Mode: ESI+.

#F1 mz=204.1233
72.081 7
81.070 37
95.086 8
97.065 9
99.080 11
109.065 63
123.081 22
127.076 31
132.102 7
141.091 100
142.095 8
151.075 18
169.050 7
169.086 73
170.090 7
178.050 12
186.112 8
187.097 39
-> The ion is C9H18NO4+. (p = 1.00). It comes off at 0.8 min.

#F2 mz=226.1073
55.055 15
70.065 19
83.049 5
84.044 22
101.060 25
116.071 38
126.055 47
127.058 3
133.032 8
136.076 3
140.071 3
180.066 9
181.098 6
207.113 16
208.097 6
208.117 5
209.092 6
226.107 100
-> The ion is C11H16NO4+. (p = 0.98). It comes off at 0.7 min.

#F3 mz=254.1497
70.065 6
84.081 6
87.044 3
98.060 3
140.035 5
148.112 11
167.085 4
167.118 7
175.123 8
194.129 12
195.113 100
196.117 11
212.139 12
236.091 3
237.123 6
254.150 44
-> Assigned ions: 212.139 C10H18N3O2+, 195.113 C10H15N2O2+, 194.129 C10H16N3O+, 175.123 C11H15N2+, 167.118 C9H15N2O+, 148.112 C10H14N+. Ion C12H20N3O3+, likely [M+H]+ of C12H19N3O3; structure open. Likely class: Carboxylic acids and derivatives. (p = 0.93). It comes off at 0.7 min.
Structure candidates for C12H19N3O3 [M+H]+, most likely first: 0.22 CC(=O)NCCCC1NC(=O)C2CCCN2C1=O (in silico); 0.78 other

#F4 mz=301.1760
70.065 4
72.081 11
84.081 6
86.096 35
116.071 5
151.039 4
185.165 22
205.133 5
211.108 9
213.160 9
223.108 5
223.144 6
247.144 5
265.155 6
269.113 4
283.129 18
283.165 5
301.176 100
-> Fragments: 185.165 C10H21N2O+, 86.096 C5H12N+. The ion is C14H25N2O5+. (p = 0.98). It comes off at 0.7 min.

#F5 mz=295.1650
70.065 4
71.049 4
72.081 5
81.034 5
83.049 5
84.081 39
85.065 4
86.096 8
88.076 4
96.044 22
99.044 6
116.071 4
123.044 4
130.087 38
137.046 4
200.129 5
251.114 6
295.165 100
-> Fragments: 130.087 C6H12NO2+, 96.044 C5H6NO+, 84.081 C5H10N+. The ion is C15H23N2O4+. (p = 0.92). It comes off at 0.7 min.

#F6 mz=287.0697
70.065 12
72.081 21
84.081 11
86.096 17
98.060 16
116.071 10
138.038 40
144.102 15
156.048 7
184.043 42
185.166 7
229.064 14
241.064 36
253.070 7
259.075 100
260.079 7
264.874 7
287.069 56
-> Ion C11H15N2O5S+, likely [M+H]+ of C11H14N2O5S; structure open. (p = 0.74). It comes off at 0.7 min.

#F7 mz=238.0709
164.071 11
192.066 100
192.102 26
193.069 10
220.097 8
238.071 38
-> Ion C11H12NO5+, likely [M+H]+ of C11H11NO5; structure open. (p = 0.96). It comes off at 0.7 min.

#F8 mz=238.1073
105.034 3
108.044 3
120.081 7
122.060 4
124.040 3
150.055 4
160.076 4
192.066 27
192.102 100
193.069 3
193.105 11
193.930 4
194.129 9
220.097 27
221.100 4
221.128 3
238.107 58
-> Fragments: 220.097 C12H14NO3+, 192.102 C11H14NO2+, 192.066 C10H10NO3+, 160.076 C10H10NO+, 150.055 C8H8NO2+, 120.081 C8H10N+. Ion C12H16NO4+, likely [M+H]+ of C12H15NO4; structure open. (p = 0.94). It comes off at 0.7 min.

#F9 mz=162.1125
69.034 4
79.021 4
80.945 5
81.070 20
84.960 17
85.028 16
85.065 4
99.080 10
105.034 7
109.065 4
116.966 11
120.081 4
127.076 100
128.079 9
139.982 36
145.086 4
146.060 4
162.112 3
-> Ion C7H16NO3+, likely [M+NH4]+ of C7H12O3; structure open. (p = 0.92). It comes off at 0.7 min.

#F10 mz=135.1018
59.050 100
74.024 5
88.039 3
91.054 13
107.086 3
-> Ion C6H15O3+, likely [M+H]+ of C6H14O3; structure open. (p = 0.95). It comes off at 0.8 min.

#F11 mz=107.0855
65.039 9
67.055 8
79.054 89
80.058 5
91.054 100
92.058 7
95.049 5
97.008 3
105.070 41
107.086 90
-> Fragments: 91.054 C7H7+, 79.054 C6H7+, 67.055 C5H7+, 65.039 C5H5+. The ion is C8H11+. (p = 1.00). It comes off at 0.9 min.
Structure candidates for C8H12O [M+H-H2O]+, most likely first: 0.07 2,5-dimethylcyclohexa-2,4-dien-1-ol, CC1=CC=C(C)C(O)C1; 0.06 1,5-dimethylcyclohexa-2,4-dien-1-ol, CC1=CC=CC(C)(O)C1; 0.05 1,4-dimethylcyclohexa-2,4-dien-1-ol, CC1=CCC(C)(O)C=C1; 0.82 other

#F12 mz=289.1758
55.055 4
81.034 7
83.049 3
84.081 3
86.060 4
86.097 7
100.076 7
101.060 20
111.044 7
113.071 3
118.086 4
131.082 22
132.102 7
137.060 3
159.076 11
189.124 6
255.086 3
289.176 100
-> Fragments: 159.076 C6H11N2O3+, 131.082 C5H11N2O2+, 101.060 C5H9O2+, 81.034 C5H5O+. The ion is C13H25N2O5+. (p = 0.93). It comes off at 0.8 min.

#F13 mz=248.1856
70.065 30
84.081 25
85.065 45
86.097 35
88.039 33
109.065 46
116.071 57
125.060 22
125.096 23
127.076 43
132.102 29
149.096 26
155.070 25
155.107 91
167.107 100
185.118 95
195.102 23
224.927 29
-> Fragment formulas: 185.118 C10H17O3+, 167.107 C10H15O2+, 155.107 C9H15O2+. The ion is C12H26NO4+. (p = 0.94). It comes off at 0.8 min.

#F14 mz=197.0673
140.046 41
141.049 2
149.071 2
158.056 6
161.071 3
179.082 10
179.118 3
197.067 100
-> Ion C7H9N4O3+, likely [M+H]+ of C7H8N4O3; structure open. (p = 0.96). It comes off at 0.9 min.
Structure candidates for C7H8N4O3 [M+H]+, most likely first: 0.28 1,7-dimethyluric acid, Cn1c(=O)[nH]c2[nH]c(=O)n(C)c2c1=O; 0.04 1,9-dimethyluric acid, Cn1c(=O)[nH]c2c([nH]c(=O)n2C)c1=O; 0.04 1,3-dimethyluric acid, Cn1c(=O)c2[nH]c(=O)[nH]c2n(C)c1=O; 0.64 other

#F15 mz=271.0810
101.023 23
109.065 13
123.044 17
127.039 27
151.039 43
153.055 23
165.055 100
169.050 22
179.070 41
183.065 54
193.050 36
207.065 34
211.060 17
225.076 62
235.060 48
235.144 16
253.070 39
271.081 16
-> The ion is C12H15O7+. (p = 1.00). It comes off at 0.9 min.

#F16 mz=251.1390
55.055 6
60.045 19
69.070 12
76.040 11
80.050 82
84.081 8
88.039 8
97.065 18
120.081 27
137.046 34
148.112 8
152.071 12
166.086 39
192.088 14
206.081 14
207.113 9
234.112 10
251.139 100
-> Assigned ions: 166.086 C9H12NO2+, 80.050 C5H6N+. The ion is C13H19N2O3+. (p = 0.94). It comes off at 0.8 min.

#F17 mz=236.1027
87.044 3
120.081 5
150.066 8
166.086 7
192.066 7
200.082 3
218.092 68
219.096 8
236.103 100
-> Ion C11H14N3O3+, likely [M+H]+ of C11H13N3O3; structure open. (p = 0.98). It comes off at 1.0 min.
Structure candidates for C11H13N3O3 [M+H]+, most likely first: 0.49 4-[(2-oxo-1,3-dihydrobenzimidazol-5-yl)amino]butanoic acid, O=C(O)CCCNc1ccc2[nH]c(=O)[nH]c2c1; 0.51 other

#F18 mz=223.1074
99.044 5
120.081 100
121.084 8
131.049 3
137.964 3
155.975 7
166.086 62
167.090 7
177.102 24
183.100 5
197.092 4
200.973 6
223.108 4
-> [M+H]+ of Glycyl-L-phenylalanine (C11H14N2O3); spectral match. NCC(=O)NC(Cc1ccccc1)C(=O)O. It comes off at 0.9 min.

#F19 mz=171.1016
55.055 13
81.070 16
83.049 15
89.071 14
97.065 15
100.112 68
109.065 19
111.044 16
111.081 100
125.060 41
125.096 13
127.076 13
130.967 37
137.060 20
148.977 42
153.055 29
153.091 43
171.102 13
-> Ion C9H15O3+, likely [M+H]+ of C9H14O3; structure open. (p = 0.92). It comes off at 0.7 min.

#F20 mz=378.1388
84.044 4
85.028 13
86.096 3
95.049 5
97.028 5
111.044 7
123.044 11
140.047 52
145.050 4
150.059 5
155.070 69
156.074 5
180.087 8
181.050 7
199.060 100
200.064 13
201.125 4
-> Glucosyringic acid, COc1cc(C(=O)O)cc(OC)c1OC1OC(CO)C(O)C(O)C1O or a close isomer (C15H20O10, [M+NH4]+). (p = 0.93). It comes off at 1.0 min.
Structure candidates for C15H20O10 [M+NH4]+, most likely first: 0.40 Glucosyringic acid, COc1cc(C(=O)O)cc(OC)c1OC1OC(CO)C(O)C(O)C1O; 0.12 Benzoic acid + 1O, 2MeO, O-Hex, COc1cc(C(=O)OC2OC(CO)C(O)C(O)C2O)cc(OC)c1O; 0.48 other

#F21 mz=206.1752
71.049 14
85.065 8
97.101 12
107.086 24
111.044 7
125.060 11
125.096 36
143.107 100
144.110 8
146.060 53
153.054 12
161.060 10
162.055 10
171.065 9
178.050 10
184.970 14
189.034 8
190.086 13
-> Fragments: 143.107 C8H15O2+, 125.096 C8H13O+, 107.086 C8H11+. The ion is C10H24NO3+. (p = 0.95). It comes off at 0.9 min.

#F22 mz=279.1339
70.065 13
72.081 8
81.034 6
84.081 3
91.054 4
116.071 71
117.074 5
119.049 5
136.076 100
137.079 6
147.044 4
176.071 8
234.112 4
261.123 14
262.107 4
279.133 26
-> Peaks explained: 136.076 C8H10NO+, 116.071 C5H10NO2+, 70.065 C4H8N+. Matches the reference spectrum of tyrosyl-proline. Formula C14H18N2O4, ion [M+H]+, structure NC(Cc1ccc(O)cc1)C(=O)N1CCCC1C(=O)O. It comes off at 0.7 min.

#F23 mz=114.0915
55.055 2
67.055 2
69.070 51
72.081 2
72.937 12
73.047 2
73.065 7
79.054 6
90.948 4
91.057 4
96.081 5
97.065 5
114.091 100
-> The ion is C6H12NO+. (p = 1.00). It comes off at 0.8 min.

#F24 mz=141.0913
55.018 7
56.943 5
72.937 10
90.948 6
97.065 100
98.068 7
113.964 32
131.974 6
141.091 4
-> The ion is C8H13O2+. (p = 1.00). It comes off at 0.7 min.
Structure candidates for C8H12O2 [M+H]+, most likely first: 0.23 ethenyl hex-2-enoate, C=COC(=O)C=CCCC; 0.07 6-ethenoxyhex-1-en-3-one, C=COCCCC(=O)C=C; 0.05 CCCC=CC(=O)CC=O (in silico); 0.04 5-oxooct-6-enal, CC=CC(=O)CCCC=O; 0.04 ethenyl 4-methylpent-2-enoate, C=COC(=O)C=CC(C)C; 0.57 other

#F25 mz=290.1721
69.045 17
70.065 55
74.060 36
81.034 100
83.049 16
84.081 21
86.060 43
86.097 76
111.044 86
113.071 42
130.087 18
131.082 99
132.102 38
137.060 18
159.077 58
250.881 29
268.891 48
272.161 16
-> Ion C12H24N3O5+, likely [M+H]+ of C12H23N3O5; structure open. (p = 0.94). It comes off at 0.7 min.

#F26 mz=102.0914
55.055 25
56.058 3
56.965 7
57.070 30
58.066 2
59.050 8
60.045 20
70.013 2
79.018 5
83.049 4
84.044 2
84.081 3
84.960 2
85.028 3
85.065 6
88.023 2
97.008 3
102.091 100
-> The ion is C5H12NO+. (p = 1.00). It comes off at 0.8 min.

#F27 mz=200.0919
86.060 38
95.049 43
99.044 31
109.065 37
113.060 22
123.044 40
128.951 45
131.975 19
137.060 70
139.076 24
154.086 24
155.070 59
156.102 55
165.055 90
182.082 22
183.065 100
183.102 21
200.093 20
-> Fragments: 183.065 C9H11O4+, 165.055 C9H9O3+, 137.060 C8H9O2+. The ion is C9H14NO4+. (p = 0.95). It comes off at 0.9 min.

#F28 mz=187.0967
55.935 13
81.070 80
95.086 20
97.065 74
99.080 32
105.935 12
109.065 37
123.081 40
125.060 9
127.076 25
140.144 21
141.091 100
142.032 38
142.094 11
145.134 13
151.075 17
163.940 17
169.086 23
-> The ion is C9H15O4+. (p = 1.00). It comes off at 0.8 min.

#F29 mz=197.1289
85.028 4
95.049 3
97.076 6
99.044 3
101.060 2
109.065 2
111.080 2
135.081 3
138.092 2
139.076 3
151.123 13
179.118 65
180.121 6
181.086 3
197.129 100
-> Ion formula probably C10H17N2O2+. (p = 0.83). It comes off at 0.7 min.
